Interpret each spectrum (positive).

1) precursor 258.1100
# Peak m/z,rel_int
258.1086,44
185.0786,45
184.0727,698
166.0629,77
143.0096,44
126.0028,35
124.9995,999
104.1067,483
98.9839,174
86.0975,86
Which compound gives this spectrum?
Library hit: Glycero-3-phosphocholine; C8H20NO6P; [M+H]+; C[N+](C)(C)CCOP(=O)([O-])OCC(O)CO. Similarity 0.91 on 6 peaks. Eluted at 19 s.
Assigned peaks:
- 258.1086: precursor
- 184.0727: C5H15NO4P+ phosphocholine head group
- 166.0629: C5H13NO3P+ from *P(=O)([O-])OCC[N+](C)(C)C
- 124.9995: C2H6O4P+ loss of C6H15NO2
- 104.1067: C5H14NO+ choline
- 98.9839: H4O4P+ loss of C8H17NO2

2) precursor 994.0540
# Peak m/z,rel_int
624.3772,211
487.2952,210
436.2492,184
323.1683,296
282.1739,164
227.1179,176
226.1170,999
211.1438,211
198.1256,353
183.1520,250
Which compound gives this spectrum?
Not annotated. Eluted at 334 s.

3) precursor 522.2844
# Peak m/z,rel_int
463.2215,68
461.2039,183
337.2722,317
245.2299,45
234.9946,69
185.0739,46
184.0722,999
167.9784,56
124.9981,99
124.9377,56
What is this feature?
Composition C24H45NO9P+; not identified further. Likely class: Glycerophospholipids. Eluted at 376 s.
Assigned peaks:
- 337.2722: C21H37O3+ loss of C3H8NO6P
- 184.0722: C9H12O4+•

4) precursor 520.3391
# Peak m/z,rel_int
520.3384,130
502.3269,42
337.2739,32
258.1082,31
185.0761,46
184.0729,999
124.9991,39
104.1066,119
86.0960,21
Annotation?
Fragments are those of a lysophosphatidylcholine. Mass fits LPC 18:2, C26H50NO7P, as [M+H]+. Eluted at 379 s.
Assigned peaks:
- 520.3384: precursor
- 502.3269: C26H49NO6P+ loss of H2O
- 184.0729: C5H15NO4P+
- 104.1066: C5H14NO+

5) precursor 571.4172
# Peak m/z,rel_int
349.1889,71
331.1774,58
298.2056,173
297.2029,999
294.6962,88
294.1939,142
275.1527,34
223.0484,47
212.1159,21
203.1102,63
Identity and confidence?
Composition C30H60NaO8+; not identified further. Likely class: Glycerolipids. Eluted at 388 s.
Assigned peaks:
- 297.2029: C15H30NaO4+

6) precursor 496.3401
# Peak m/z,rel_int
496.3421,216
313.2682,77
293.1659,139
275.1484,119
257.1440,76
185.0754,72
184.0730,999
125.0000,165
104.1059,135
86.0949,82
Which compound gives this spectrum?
Lipid: LPC 16:0 (C24H50NO7P, [M+H]+). Eluted at 394 s.
Assigned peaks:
- 496.3421: precursor
- 184.0730: C5H15NO4P+
- 125.0000: C2H6O4P+

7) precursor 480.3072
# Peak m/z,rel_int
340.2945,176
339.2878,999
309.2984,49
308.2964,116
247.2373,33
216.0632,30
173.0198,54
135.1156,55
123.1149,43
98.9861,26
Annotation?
[M+H]+ of LPE 18:1, C23H46NO7P (rule-based lipid annotation). Eluted at 398 s.
Assigned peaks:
- 339.2878: C21H39O3+ loss of C2H8NO4P
- 308.2964: C20H38NO+ loss of C3H9O6P

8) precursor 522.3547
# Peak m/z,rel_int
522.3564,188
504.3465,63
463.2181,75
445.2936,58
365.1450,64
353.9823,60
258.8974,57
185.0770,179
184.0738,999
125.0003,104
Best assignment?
Composition C26H53NO7P+; not identified further. Eluted at 403 s.
Assigned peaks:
- 522.3564: precursor
- 504.3465: C26H51NO6P+ loss of H2O
- 184.0738: C5H15NO4P+
- 125.0003: C2H6O4P+

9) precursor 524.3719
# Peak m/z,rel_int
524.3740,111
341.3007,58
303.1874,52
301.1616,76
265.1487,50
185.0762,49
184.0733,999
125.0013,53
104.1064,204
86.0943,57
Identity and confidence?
[M+H]+ of LPC 18:0, C26H54NO7P (rule-based lipid annotation). Eluted at 430 s.
Assigned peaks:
- 524.3740: precursor
- 184.0733: C5H15NO4P+
- 104.1064: C5H14NO+

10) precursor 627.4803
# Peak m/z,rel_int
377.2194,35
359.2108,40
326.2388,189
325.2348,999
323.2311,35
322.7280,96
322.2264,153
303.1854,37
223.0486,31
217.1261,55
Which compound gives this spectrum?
Composition C34H68NaO8+; not identified further. Eluted at 433 s.
Assigned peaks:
- 325.2348: C17H34NaO4+

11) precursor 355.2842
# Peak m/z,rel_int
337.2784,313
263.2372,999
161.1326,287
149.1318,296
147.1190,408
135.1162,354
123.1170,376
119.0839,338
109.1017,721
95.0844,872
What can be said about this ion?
C21H39O4+; most likely C21H38O4 as [M+H]+. No structure assigned. Eluted at 460 s.
Assigned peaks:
- 263.2372: C18H31O+ loss of C3H8O3
- 161.1326: C12H17+ loss of C9H22O4
- 149.1318: C11H17+
- 135.1162: C10H15+
- 123.1170: C9H15+
- 109.1017: C8H13+

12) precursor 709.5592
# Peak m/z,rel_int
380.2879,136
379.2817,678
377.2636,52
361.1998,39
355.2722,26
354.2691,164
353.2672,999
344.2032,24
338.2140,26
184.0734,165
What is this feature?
Unassigned. Eluted at 483 s.

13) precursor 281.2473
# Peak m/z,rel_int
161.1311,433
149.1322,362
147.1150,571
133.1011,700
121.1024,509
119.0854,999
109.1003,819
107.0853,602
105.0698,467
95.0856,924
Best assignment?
Composition C18H33O2+; not identified further. Eluted at 486 s.
Assigned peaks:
- 149.1322: C11H17+ loss of C7H16O2
- 133.1011: C10H13+ loss of C8H20O2
- 119.0854: C9H11+ loss of C9H22O2
- 109.1003: C8H13+ loss of C10H20O2
- 107.0853: C8H11+ loss of C10H22O2
- 105.0698: C8H9+ loss of C10H24O2
- 95.0856: C7H11+ loss of C11H22O2

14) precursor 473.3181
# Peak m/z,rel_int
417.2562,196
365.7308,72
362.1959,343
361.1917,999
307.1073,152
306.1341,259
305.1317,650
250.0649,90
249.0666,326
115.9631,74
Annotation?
C29H46O3P+; most likely C29H45O3P as [M+H]+. No structure assigned. Eluted at 559 s.
Chance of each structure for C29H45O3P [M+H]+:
- CC(C)(C)c1ccc(OP(C)(=O)Oc2ccc(C(C)(C)C)cc2C(C)(C)C)c(C(C)(C)C)c1, p=0.25
- bis(2,4-ditert-butylphenyl) methyl phosphite, COP(Oc1ccc(C(C)(C)C)cc1C(C)(C)C)Oc1ccc(C(C)(C)C)cc1C(C)(C)C, p=0.14
- Cc1cc(C(C)(C)C)c(OP(O)Oc2ccc(C(C)(C)C)cc2C(C)(C)C)c(C(C)(C)C)c1, p=0.11
- none of these, p=0.50
Assigned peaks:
- 417.2562: C25H38O3P+ loss of C4H8
- 361.1917: C21H30O3P+ loss of C8H16
- 305.1317: C17H22O3P+ loss of C12H24
- 249.0666: C13H14O3P+

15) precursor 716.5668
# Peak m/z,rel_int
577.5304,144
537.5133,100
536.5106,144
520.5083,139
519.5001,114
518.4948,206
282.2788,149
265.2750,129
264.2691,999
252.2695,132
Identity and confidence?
C40H78NO9+; most likely C40H77NO9 as [M+H]+. No structure assigned. Likely class: Sphingolipids. Eluted at 585 s.
Assigned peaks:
- 520.5083: C34H66NO2+ loss of C6H12O7
- 518.4948: C34H64NO2+ loss of C6H14O7
- 282.2788: C18H36NO+
- 264.2691: C18H34N+
- 252.2695: C17H34N+

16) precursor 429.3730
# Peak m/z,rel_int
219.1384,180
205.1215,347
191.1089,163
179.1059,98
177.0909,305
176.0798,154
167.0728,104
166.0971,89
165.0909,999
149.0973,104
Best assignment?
Composition C29H49O2+; not identified further. Eluted at 608 s.
Assigned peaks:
- 219.1384: C14H19O2+
- 205.1215: C13H17O2+
- 179.1059: C11H15O2+
- 177.0909: C11H13O2+
- 165.0909: C10H13O2+

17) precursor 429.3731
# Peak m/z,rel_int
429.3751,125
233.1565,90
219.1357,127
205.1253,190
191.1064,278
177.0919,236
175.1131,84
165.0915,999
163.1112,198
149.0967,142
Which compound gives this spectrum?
Composition C29H49O2+; not identified further. Eluted at 630 s.
Chance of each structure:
- Cc1c(C)c2c(c(C)c1O)C=CC(C)(CCCC(C)CCCC(C)CCCC(C)C)O2 as [M+H]+, p=0.12
- Tocopherylquinone, CC1=C(C)C(=O)C(CCC(C)(O)CCCC(C)CCCC(C)CCCC(C)C)=C(C)C1=O as [M+H-H2O]+, p=0.09
- Cc1c(C)c2c(c(C)c1O)CCC(C)(CCCC(C)CCCC(C)CCCC(C)(C)O)O2 as [M+H-H2O]+, p=0.04
- 13-hydroxy-alpha-tocopherol, Cc1c(C)c2c(c(C)c1O)CCC(C)(CCCC(C)CCCC(C)CCCC(C)CO)O2 as [M+H-H2O]+, p=0.03
- none of these, p=0.72
Assigned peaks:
- 429.3751: precursor
- 191.1064: C12H15O2+
- 177.0919: C11H13O2+
- 165.0915: C10H13O2+
- 163.1112: C11H15O+
- 149.0967: C10H13O+

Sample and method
Species: Homo sapiens
MS platform: maXis
Sample metadata: extract: methanol-water (4:1); clinical group: healthy; method: positive ESI, C18 RP-UPLC, maXis Impact, 5 uL injection; material: breast milk
Keywords: breast milk, GNPS, SEED CMI
MassIVE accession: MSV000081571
